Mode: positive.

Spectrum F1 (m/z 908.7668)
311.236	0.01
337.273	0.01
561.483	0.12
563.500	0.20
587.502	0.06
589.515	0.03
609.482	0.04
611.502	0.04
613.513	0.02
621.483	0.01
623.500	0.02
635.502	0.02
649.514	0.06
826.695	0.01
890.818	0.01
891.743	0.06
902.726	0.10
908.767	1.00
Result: [M+NH4]+ of TG 55:7, C58H98O6 (rule-based lipid annotation). Sum composition; the individual chains are not resolved. Observed at 10.1 min.
Assigned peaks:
311.236 = C22H31O+
337.273 = C21H37O3+
587.502 = C38H67O4+
611.502 = C40H67O4+
635.502 = C42H67O4+
826.695 = C52H92NO6+ loss of C6H10
891.743 = C58H99O6+ loss of NH3
908.767 = precursor

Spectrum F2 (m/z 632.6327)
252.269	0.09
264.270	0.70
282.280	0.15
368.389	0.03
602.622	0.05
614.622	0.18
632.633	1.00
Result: Composition C42H82NO2+; not identified further. Likely class: Sphingolipids. Observed at 8.9 min.
Assigned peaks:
252.269 = C17H34N+
264.270 = C18H34N+
282.280 = C18H36NO+
368.389 = C24H50NO+
602.622 = C41H80NO+ loss of CH2O
614.622 = C42H80NO+ loss of H2O
632.633 = precursor

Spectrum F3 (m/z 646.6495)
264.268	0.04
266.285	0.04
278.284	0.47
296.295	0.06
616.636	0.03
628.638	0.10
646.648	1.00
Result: Composition C43H84NO2+; not identified further. Likely class: Sphingolipids. Observed at 9.0 min.
Assigned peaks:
264.268 = C18H34N+
266.285 = C18H36N+
278.284 = C19H36N+
296.295 = C19H38NO+
628.638 = C43H82NO+ loss of H2O
646.648 = precursor

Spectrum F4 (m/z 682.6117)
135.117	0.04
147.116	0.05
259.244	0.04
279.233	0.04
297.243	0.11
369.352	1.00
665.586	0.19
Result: Lipid CE 18:2;O (C45H76O3, [M+NH4]+); chains and positions are not fixed. Observed at 9.6 min.
Assigned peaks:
135.117 = C10H15+
147.116 = C11H15+
259.244 = C19H31+
279.233 = C18H31O2+
297.243 = C18H33O3+
369.352 = C27H45+
665.586 = C45H77O3+ loss of NH3

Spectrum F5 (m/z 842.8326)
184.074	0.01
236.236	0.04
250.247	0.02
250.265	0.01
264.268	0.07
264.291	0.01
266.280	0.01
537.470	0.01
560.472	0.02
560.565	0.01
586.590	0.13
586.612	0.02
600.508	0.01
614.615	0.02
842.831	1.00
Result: Unassigned. Observed at 10.4 min.

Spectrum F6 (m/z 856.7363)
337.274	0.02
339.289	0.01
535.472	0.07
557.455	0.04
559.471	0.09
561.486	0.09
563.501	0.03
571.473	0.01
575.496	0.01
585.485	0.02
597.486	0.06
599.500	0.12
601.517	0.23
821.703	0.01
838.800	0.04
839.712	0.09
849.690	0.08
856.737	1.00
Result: Lipid: TG 51:5 (C54H94O6, [M+NH4]+). Observed at 9.9 min.
Assigned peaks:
337.274 = C21H37O3+
339.289 = C21H39O3+
535.472 = C34H63O4+
557.455 = C36H61O4+
559.471 = C36H63O4+
561.486 = C36H65O4+
571.473 = C37H63O4+
597.486 = C39H65O4+
601.517 = C39H69O4+
821.703 = C54H93O5+ loss of H2O + NH3
839.712 = C54H95O6+ loss of NH3
856.737 = precursor

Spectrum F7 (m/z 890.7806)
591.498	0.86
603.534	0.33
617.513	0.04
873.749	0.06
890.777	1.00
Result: [M+NH4]+ of C55H100O7. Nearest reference: TG 52:3;O; the fit is partial. (triacylglycerol). Observed at 9.6 min.
Assigned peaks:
591.498 = C37H67O5+
603.534 = C39H71O4+
617.513 = C39H69O5+
890.777 = precursor

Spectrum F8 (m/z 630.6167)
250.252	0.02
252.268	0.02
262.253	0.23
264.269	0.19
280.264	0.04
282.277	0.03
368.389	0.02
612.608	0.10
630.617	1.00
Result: Composition C42H80NO2+; not identified further. Likely class: Fatty Acyls. Observed at 10.3 min.
Assigned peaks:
250.252 = C17H32N+
252.268 = C17H34N+
262.253 = C18H32N+
264.269 = C18H34N+
280.264 = C18H34NO+
368.389 = C24H50NO+
612.608 = C42H78NO+ loss of H2O
630.617 = precursor

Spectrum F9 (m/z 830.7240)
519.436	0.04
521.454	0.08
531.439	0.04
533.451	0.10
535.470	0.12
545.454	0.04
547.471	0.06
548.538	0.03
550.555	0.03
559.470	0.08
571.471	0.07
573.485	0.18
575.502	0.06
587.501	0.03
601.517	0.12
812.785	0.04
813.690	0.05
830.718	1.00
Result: Formula only (level 4): ion C52H96NO6+; adduct uncertain. Observed at 9.9 min.
Assigned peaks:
531.439 = C34H59O4+
547.471 = C35H63O4+
548.538 = C36H70NO2+
550.555 = C36H72NO2+
559.470 = C36H63O4+
571.471 = C37H63O4+
575.502 = C37H67O4+
830.718 = precursor

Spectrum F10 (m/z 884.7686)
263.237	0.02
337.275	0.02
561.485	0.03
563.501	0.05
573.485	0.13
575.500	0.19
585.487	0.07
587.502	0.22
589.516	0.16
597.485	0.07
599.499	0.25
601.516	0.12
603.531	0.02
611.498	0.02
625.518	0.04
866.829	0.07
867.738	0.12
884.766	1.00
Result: Level 4: C56H102NO6+. Observed at 10.2 min.
Assigned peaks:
263.237 = C18H31O+
337.275 = C21H37O3+
563.501 = C36H67O4+
585.487 = C38H65O4+
587.502 = C38H67O4+
625.518 = C41H69O4+
884.766 = precursor

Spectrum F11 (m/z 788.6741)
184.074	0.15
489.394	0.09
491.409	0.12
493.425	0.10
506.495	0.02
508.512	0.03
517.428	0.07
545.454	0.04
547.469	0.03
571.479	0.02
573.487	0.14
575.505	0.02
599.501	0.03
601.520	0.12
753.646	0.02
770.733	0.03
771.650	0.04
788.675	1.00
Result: Formula only (level 4): ion C49H90NO6+; adduct uncertain. Observed at 9.4 min.
Assigned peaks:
184.074 = C9H12O4+•
489.394 = C31H53O4+
491.409 = C31H55O4+
493.425 = C31H57O4+
506.495 = C33H64NO2+
508.512 = C33H66NO2+
517.428 = C33H57O4+
573.487 = C37H65O4+
575.505 = C37H67O4+
601.520 = C39H69O4+
753.646 = C49H85O5+ loss of H2O + NH3
771.650 = C49H87O6+ loss of NH3
788.675 = precursor

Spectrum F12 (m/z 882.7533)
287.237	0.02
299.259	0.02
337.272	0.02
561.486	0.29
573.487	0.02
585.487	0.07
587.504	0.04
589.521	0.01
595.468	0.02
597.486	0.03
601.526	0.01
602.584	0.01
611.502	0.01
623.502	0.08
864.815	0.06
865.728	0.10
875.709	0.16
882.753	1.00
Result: Lipid: TG 53:6 (C56H96O6, [M+NH4]+). Sum composition; the individual chains are not resolved. Observed at 10.0 min.
Assigned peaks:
287.237 = C20H31O+
299.259 = C18H35O3+
561.486 = C36H65O4+
573.487 = C37H65O4+
585.487 = C38H65O4+
587.504 = C38H67O4+
589.521 = C38H69O4+
597.486 = C39H65O4+
611.502 = C40H67O4+
623.502 = C41H67O4+
865.728 = C56H97O6+ loss of NH3
882.753 = precursor

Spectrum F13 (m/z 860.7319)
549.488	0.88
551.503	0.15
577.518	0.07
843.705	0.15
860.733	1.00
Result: Likely formula C53H94O7 ([M+NH4]+, ion C53H98NO7+). Observed at 9.7 min.
Assigned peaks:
549.488 = C35H65O4+
551.503 = C35H67O4+
577.518 = C37H69O4+
843.705 = C53H95O7+ loss of NH3
860.733 = precursor

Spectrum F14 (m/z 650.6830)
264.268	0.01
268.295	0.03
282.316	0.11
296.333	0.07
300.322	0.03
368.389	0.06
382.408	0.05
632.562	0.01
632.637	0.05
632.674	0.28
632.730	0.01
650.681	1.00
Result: Likely formula C43H87NO2 ([M+H]+, ion C43H88NO2+). Likely class: Sphingolipids. Observed at 9.4 min.
Chance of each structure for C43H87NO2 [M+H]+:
CCCCCCCCCCCCCCCCCCCCCCCC(=O)NC(CC)C(O)CCCCCCCCCCCCCCC (in silico): 0.08
CCCCCCCCCCCCCCCCCCCCCCCC(=O)NC(C)C(O)CCCCCCCCCCCCCCCC (in silico): 0.07
something else: 0.85
Assigned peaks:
264.268 = C18H34N+
282.316 = C19H40N+
296.333 = C20H42N+
368.389 = C24H50NO+
382.408 = C25H52NO+
632.674 = C43H86NO+ loss of H2O
650.681 = precursor

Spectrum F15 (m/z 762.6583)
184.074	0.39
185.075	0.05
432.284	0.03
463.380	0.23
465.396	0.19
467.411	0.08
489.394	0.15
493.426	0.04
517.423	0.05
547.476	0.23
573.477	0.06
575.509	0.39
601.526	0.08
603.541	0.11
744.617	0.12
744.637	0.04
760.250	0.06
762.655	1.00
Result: Formula only (level 4): ion C47H88NO6+; adduct uncertain. Observed at 9.4 min.
Assigned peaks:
184.074 = C9H12O4+•
463.380 = C29H51O4+
465.396 = C29H53O4+
467.411 = C29H55O4+
489.394 = C31H53O4+
493.426 = C31H57O4+
517.423 = C33H57O4+
547.476 = C35H63O4+
573.477 = C36H63NO4+•
762.655 = precursor

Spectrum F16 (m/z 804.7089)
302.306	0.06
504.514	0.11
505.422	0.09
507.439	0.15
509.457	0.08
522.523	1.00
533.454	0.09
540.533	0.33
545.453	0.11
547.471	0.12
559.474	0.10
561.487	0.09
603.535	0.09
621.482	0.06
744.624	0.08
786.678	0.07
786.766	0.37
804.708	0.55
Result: Composition C50H94NO6+; not identified further. Likely class: Glycerolipids. Observed at 9.8 min.
Assigned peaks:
302.306 = C18H40NO2+
504.514 = C34H66NO+
507.439 = C32H59O4+
509.457 = C32H61O4+
522.523 = C34H68NO2+
547.471 = C35H63O4+
559.474 = C36H63O4+
561.487 = C36H65O4+
603.535 = C39H71O4+
804.708 = precursor

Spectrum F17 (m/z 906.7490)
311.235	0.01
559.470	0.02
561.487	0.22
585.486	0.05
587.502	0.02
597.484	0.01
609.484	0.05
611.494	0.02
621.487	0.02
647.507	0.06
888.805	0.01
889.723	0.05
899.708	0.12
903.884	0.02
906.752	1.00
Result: Composition C58H100NO6+; not identified further. Likely class: Glycerolipids. Observed at 9.9 min.
Assigned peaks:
559.470 = C36H63O4+
561.487 = C36H65O4+
585.486 = C38H65O4+
587.502 = C38H67O4+
621.487 = C41H65O4+
647.507 = C43H67O4+
906.752 = precursor

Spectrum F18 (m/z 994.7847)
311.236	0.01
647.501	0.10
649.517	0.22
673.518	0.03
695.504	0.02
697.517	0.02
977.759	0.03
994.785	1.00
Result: triacylglycerol; TG 62:13; C65H100O6; [M+NH4]+. Observed at 10.0 min.
Assigned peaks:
647.501 = C43H67O4+
649.517 = C43H69O4+
673.518 = C45H69O4+
695.504 = C47H67O4+
697.517 = C47H69O4+
977.759 = C65H101O6+ loss of NH3
994.785 = precursor

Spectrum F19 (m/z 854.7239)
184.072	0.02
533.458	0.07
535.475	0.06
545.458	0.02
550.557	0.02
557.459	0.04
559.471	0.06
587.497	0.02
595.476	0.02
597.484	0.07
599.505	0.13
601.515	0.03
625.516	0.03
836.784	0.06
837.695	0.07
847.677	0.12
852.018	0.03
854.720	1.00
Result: triacylglycerol; TG 51:6; C54H92O6; [M+NH4]+. Observed at 9.8 min.
Assigned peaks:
533.458 = C34H61O4+
535.475 = C34H63O4+
545.458 = C35H61O4+
550.557 = C36H72NO2+
557.459 = C36H61O4+
559.471 = C36H63O4+
595.476 = C39H63O4+
599.505 = C39H67O4+
837.695 = C54H93O6+ loss of NH3
854.720 = precursor

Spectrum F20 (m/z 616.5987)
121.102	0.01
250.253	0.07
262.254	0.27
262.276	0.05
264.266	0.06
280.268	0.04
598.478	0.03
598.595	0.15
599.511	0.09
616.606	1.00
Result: Likely formula C41H79NO3 ([M+H-H2O]+, ion C41H78NO2+). Likely class: Fatty Acyls. Observed at 10.2 min.
Assigned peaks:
121.102 = C9H13+
250.253 = C17H32N+
262.254 = C18H32N+
598.595 = C41H76NO+ loss of H2O
616.606 = precursor

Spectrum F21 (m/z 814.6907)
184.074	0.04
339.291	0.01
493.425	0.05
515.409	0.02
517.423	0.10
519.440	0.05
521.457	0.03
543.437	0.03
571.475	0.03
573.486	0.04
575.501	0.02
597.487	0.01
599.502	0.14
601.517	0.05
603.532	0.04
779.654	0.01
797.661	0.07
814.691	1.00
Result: triacylglycerol; TG 48:5; C51H88O6; [M+NH4]+. Sum composition; the individual chains are not resolved. Observed at 9.5 min.
Assigned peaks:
339.291 = C21H39O3+
493.425 = C31H57O4+
515.409 = C33H55O4+
519.440 = C33H59O4+
521.457 = C33H61O4+
571.475 = C37H63O4+
573.486 = C37H65O4+
597.487 = C39H65O4+
599.502 = C39H67O4+
601.517 = C39H69O4+
779.654 = C51H87O5+ loss of H2O + NH3
814.691 = precursor

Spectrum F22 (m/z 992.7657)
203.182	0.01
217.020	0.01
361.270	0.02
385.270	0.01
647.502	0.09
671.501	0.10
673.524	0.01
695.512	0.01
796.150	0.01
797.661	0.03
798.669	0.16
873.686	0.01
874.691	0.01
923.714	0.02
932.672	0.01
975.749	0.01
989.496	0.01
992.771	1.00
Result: Lipid: TG 62:14 (C65H98O6, [M+NH4]+). Only the total of carbons and double bonds is known. Observed at 9.8 min.
Assigned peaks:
647.502 = C43H67O4+
671.501 = C45H67O4+
797.661 = C58H85O+
798.669 = C58H86O+•
923.714 = C61H95O6+ loss of C4H7N
975.749 = C65H99O6+ loss of NH3
992.771 = precursor

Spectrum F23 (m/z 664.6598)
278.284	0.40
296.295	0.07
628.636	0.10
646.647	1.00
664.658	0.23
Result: Likely formula C43H85NO3 ([M+H]+, ion C43H86NO3+). Likely class: Sphingolipids. Observed at 9.0 min.
Assigned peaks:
278.284 = C19H36N+
296.295 = C19H38NO+
646.647 = C43H84NO2+ loss of H2O
664.658 = precursor

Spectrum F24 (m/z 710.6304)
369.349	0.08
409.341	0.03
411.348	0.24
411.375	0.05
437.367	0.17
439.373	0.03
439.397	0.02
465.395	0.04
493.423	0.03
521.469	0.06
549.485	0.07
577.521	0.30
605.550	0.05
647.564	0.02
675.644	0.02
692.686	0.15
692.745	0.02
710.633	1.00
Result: Lipid: TG 40:1 (C43H80O6, [M+NH4]+). Only the total of carbons and double bonds is known. Observed at 9.2 min.
Assigned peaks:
411.348 = C25H47O4+
465.395 = C29H53O4+
493.423 = C31H57O4+
577.521 = C37H69O4+
605.550 = C39H73O4+
647.564 = C41H75O5+ loss of C2H9NO
710.633 = precursor

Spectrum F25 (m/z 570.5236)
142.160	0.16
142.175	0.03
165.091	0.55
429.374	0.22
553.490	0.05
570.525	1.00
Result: Composition C38H68NO2+; not identified further. Observed at 9.2 min.
Assigned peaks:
142.160 = C9H20N+
165.091 = C10H13O2+
429.374 = C29H49O2+
570.525 = precursor

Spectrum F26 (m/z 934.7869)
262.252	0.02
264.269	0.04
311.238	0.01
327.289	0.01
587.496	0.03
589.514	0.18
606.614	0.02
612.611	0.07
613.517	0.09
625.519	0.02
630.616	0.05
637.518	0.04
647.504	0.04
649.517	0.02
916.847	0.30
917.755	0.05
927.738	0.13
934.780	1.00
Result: Precursor ion composition C60H104NO6+; no structure assigned. Observed at 10.2 min.
Assigned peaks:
262.252 = C18H32N+
264.269 = C18H34N+
311.238 = C22H31O+
327.289 = C20H39O3+
612.611 = C42H78NO+
613.517 = C40H69O4+
625.519 = C41H69O4+
630.616 = C42H80NO2+
637.518 = C42H69O4+
647.504 = C43H67O4+
649.517 = C43H69O4+
934.780 = precursor

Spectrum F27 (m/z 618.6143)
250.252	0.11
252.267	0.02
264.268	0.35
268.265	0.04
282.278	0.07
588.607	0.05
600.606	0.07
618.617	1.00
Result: [M+H-H2O]+ of Cer 41:1;O2, C41H81NO3 (rule-based lipid annotation). Sum composition; the individual chains are not resolved. Observed at 10.4 min.
Assigned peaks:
268.265 = C17H34NO+
588.607 = C40H78NO+ loss of CH2O
618.617 = precursor

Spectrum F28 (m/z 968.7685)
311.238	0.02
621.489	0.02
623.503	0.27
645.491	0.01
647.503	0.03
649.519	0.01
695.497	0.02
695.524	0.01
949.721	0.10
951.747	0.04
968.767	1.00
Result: Likely formula C63H98O6 ([M+NH4]+, ion C63H102NO6+). Likely class: Glycerolipids. Observed at 9.9 min.
Assigned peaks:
311.238 = C22H31O+
621.489 = C41H65O4+
623.503 = C41H67O4+
645.491 = C43H65O4+
647.503 = C43H67O4+
649.519 = C43H69O4+
695.524 = C44H71O6+
951.747 = C63H99O6+ loss of NH3
968.767 = precursor

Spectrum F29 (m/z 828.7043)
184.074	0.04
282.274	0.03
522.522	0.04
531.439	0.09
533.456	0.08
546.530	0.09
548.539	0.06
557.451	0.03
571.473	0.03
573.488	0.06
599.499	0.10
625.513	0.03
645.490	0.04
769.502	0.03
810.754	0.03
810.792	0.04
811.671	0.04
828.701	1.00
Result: Precursor ion composition C52H94NO6+; no structure assigned. Observed at 9.6 min.
Assigned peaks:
184.074 = C9H12O4+•
533.456 = C34H61O4+
548.539 = C36H70NO2+
571.473 = C37H63O4+
573.488 = C37H65O4+
828.701 = precursor

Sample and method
Species named by the depositors: Homo sapiens/Rattus norvegicus
Method: QTOF positive mode
Title: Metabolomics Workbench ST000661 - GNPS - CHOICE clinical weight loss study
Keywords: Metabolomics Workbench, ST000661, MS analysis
